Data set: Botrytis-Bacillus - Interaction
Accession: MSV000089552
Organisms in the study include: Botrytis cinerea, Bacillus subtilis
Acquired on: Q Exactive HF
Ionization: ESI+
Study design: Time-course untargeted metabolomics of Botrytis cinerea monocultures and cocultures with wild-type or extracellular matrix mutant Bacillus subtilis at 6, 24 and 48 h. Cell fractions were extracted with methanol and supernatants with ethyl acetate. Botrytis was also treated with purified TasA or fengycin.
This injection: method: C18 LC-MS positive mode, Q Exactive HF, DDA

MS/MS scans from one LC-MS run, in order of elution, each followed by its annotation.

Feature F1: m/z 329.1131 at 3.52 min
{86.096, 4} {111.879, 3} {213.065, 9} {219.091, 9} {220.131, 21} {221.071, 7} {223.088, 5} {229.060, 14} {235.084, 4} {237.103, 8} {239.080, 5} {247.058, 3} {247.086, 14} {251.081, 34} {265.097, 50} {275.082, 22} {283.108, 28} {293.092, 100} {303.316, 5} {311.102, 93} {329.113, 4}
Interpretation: Likely formula C17H16N2O5 ([M+H]+, ion C17H17N2O5+). Class: Harmala alkaloids.
Structure candidates for C17H16N2O5 [M+H]+, most likely first: O=C(O)c1cc2c([nH]c3ccccc32)c(C(=O)CCC(O)CO)n1 (in silico) 17%; other 83%
Annotated peaks: 213.065 = C12H9N2O2+ loss of C5H8O3; 219.091 = C15H11N2+ loss of C2H6O5; 221.071 = C14H9N2O+ loss of C3H8O4; 237.103 = C15H13N2O+ loss of C2H4O4; 251.081 = C15H11N2O2+ loss of C2H6O3; 265.097 = C16H13N2O2+ loss of CH2O2 + H2O; 275.082 = C17H11N2O2+ loss of 3 H2O; 283.108 = C16H15N2O3+ loss of CH2O2; 293.092 = C17H13N2O3+ loss of 2 H2O; 311.102 = C17H15N2O4+ loss of H2O; 329.113 = C17H17N2O5+ (precursor)

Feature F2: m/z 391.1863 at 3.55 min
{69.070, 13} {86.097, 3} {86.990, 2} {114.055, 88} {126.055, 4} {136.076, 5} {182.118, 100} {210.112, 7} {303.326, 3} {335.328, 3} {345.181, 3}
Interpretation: Ion formula probably C20H27N2O6+.
Annotated peaks: 69.070 = C5H9+; 114.055 = C5H8NO2+; 136.076 = C8H10NO+; 182.118 = C10H16NO2+; 210.112 = C11H16NO3+ loss of C9H11NO3

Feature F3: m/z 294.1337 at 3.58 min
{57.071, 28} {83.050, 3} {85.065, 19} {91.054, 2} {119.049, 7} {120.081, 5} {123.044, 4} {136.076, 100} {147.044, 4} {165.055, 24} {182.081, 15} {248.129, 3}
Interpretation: Likely formula C15H19NO5 ([M+H]+, ion C15H20NO5+). Class: Carboxylic acids and derivatives.
Annotated peaks: 57.071 = C4H9+; 85.065 = C5H9O+; 119.049 = C8H7O+ loss of C7H13NO4; 120.081 = C8H10N+ loss of C7H10O5; 136.076 = C8H10NO+ loss of C7H10O4; 147.044 = C9H7O2+ loss of C6H13NO3; 165.055 = C9H9O3+ loss of C6H11NO2; 182.081 = C9H12NO3+ loss of C6H8O2

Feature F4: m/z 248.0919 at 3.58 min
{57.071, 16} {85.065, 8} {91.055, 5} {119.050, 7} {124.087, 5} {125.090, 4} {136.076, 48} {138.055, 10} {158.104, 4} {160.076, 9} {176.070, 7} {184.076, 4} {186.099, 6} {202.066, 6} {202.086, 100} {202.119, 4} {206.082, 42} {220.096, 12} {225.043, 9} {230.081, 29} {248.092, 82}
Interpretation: The ion is C13H14NO4+.
Annotated peaks: 57.071 = C4H9+ loss of C9H5NO4; 85.065 = C5H9O+ loss of C8H5NO3; 91.055 = C7H7+ loss of C6H7NO4; 119.050 = C8H7O+ loss of C5H7NO3; 136.076 = C8H10NO+ loss of C5H4O3; 138.055 = C7H8NO2+ loss of C6H6O2; 160.076 = C10H10NO+ loss of C3H4O3; 176.070 = C10H10NO2+ loss of C3H4O2; 184.076 = C12H10NO+ loss of CH2O2 + H2O; 202.086 = C12H12NO2+ loss of CH2O2; 206.082 = C11H12NO3+ loss of C2H2O; 230.081 = C13H12NO3+ loss of H2O; 248.092 = C13H14NO4+ (precursor)

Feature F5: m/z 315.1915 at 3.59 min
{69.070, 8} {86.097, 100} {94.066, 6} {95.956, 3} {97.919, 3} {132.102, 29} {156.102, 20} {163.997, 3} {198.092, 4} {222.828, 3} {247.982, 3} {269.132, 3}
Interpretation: Likely formula C15H26N2O5 ([M+H]+, ion C15H27N2O5+).
Annotated peaks: 69.070 = C5H9+; 86.097 = C5H12N+; 94.066 = C6H8N+; 132.102 = C6H14NO2+ loss of C9H13NO3; 156.102 = C8H14NO2+ loss of C7H13NO3
